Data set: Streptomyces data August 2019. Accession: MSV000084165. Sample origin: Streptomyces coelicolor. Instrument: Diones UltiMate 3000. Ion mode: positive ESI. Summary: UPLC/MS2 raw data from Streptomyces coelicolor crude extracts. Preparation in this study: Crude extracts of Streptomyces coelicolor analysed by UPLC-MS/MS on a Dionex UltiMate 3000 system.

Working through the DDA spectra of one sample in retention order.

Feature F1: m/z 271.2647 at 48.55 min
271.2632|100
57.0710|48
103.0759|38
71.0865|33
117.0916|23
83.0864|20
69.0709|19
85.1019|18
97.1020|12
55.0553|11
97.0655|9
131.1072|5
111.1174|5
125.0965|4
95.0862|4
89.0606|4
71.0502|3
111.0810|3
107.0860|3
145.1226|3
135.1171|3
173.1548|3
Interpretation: C17H35O2+; most likely C17H34O2 as [M+H]+. No structure assigned. Confidence 0.99.
Peak assignments: 55.0553 C4H7+ | 57.0710 C4H9+ | 69.0709 C5H9+ | 71.0502 C4H7O+ | 71.0865 C5H11+ | 83.0864 C6H11+ | 85.1019 C6H13+ | 95.0862 C7H11+ | 97.0655 C6H9O+ | 97.1020 C7H13+ | 103.0759 C5H11O2+ | 107.0860 C8H11+ | 111.0810 C7H11O+ | 111.1174 C8H15+ | 117.0916 C6H13O2+ | 125.0965 C8H13O+ | 131.1072 C7H15O2+ | 135.1171 C10H15+ | 145.1226 C8H17O2+ | 173.1548 C10H21O2+ (loss of C7H14) | 271.2632 C17H35O2+ precursor
Structure candidates for C17H34O2 [M+H]+, most likely first: Methyl hexadecanoate, CCCCCCCCCCCCCCCC(=O)OC 0.38 | other 0.62

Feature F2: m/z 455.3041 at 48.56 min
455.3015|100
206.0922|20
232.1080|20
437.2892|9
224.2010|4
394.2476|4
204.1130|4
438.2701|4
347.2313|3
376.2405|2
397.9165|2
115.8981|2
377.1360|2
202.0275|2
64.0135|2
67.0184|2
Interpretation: Unassigned.

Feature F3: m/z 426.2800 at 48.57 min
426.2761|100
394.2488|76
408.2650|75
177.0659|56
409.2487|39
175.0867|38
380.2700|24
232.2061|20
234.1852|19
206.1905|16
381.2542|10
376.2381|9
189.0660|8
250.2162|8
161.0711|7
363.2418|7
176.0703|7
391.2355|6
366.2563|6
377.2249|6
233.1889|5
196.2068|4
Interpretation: No annotation.
